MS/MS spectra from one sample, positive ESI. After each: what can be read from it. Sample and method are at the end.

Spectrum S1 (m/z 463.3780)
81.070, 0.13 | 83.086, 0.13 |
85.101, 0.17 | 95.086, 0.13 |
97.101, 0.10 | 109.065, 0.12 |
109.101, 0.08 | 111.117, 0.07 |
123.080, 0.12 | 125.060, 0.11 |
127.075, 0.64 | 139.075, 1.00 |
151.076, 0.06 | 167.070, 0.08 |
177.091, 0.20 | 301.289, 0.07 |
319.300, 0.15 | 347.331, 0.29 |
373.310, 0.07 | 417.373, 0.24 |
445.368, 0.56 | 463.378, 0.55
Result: Ion formula C29H51O4+; adduct and structure open. Confidence 0.99. RT = 562 s.
Assigned peaks: 463.378 C29H51O4+ (precursor); 445.368 C29H49O3+ loss of H2O; 417.373 C28H49O2+ loss of CH2O2; 373.310 C25H41O2+ loss of C4H10O2; 347.331 C24H43O+; 319.300 C22H39O+; 301.289 C22H37+; 177.091 C11H13O2+; 167.070 C9H11O3+; 151.076 C9H11O2+; 139.075 C8H11O2+; 127.075 C7H11O2+; 125.060 C7H9O2+; 123.080 C8H11O+; 111.117 C8H15+; 109.101 C8H13+; 109.065 C7H9O+; 97.101 C7H13+; 95.086 C7H11+; 85.101 C6H13+; 83.086 C6H11+; 81.070 C6H9+

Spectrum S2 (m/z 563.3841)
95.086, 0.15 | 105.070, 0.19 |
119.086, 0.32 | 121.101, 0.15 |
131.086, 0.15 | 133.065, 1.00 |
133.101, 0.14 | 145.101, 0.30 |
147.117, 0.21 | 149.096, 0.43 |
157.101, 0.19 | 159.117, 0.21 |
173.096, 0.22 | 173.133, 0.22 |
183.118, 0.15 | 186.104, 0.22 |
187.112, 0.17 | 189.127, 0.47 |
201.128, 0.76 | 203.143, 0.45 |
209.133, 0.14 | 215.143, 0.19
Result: Formula C38H52O2 ([M+Na]+), rings plus double bonds: 13. No structure assigned. RT = 578 s.
Assigned peaks: 215.143 C15H19O+; 209.133 C16H17+; 203.143 C14H19O+; 201.128 C14H17O+; 189.127 C13H17O+; 187.112 C13H15O+; 186.104 C13H14O+•; 183.118 C14H15+; 173.133 C13H17+; 173.096 C12H13O+; 159.117 C12H15+; 157.101 C12H13+; 149.096 C10H13O+; 147.117 C11H15+; 145.101 C11H13+; 133.101 C10H13+; 133.065 C9H9O+; 131.086 C10H11+; 121.101 C9H13+; 119.086 C9H11+; 105.070 C8H9+; 95.086 C7H11+

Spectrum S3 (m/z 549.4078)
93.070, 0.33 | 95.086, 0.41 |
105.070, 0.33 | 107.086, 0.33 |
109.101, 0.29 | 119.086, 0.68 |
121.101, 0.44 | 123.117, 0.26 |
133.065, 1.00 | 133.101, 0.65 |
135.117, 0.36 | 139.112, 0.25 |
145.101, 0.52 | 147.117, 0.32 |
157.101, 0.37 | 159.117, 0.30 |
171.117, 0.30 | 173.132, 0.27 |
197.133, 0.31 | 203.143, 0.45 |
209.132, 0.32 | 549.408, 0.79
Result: Ion C40H53O+, likely [M+H]+ of C40H52O; structure open. Class: Prenol lipids. Confidence 0.75. RT = 572 s.
Assigned peaks: 549.408 C40H53O+ (precursor); 209.132 C16H17+; 203.143 C14H19O+; 197.133 C15H17+; 173.132 C13H17+; 171.117 C13H15+; 159.117 C12H15+; 157.101 C12H13+; 147.117 C11H15+; 145.101 C11H13+; 139.112 C9H15O+; 135.117 C10H15+; 133.101 C10H13+; 133.065 C9H9O+; 123.117 C9H15+; 121.101 C9H13+; 119.086 C9H11+; 109.101 C8H13+; 107.086 C8H11+; 105.070 C8H9+; 95.086 C7H11+; 93.070 C7H9+

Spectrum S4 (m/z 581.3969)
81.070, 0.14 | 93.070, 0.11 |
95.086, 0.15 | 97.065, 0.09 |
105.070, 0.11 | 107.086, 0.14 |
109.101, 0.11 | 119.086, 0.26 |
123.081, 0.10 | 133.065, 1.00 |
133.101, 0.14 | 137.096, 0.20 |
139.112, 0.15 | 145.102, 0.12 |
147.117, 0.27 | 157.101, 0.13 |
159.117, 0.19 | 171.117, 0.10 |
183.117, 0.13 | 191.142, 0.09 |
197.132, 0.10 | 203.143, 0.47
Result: Ion formula C40H53O3+; adduct and structure open. Class: Prenol lipids. Confidence 0.96. RT = 566 s.
Assigned peaks: 203.143 C14H19O+; 197.132 C15H17+; 183.117 C14H15+; 171.117 C13H15+; 159.117 C12H15+; 157.101 C12H13+; 147.117 C11H15+; 145.102 C11H13+; 139.112 C9H15O+; 137.096 C9H13O+; 133.101 C10H13+; 133.065 C9H9O+; 123.081 C8H11O+; 119.086 C9H11+; 109.101 C8H13+; 107.086 C8H11+; 105.070 C8H9+; 97.065 C6H9O+; 95.086 C7H11+; 93.070 C7H9+; 81.070 C6H9+

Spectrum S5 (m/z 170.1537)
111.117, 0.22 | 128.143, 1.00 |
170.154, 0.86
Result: Ion C10H20NO+, likely [M+H]+ of C10H19NO; structure open. Confidence 0.92. RT = 577 s.
Assigned peaks: 170.154 C10H20NO+ (precursor); 128.143 C8H18N+ loss of C2H2O; 111.117 C8H15+ loss of C2H5NO

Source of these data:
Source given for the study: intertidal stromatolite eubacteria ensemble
MS platform: Q Exactive
Preparation in this study: Stromatolite extracts and Combiflash C18 fractions analysed by LC-MS/MS on a Q Exactive.
This injection: setting: intertidal pool
Title: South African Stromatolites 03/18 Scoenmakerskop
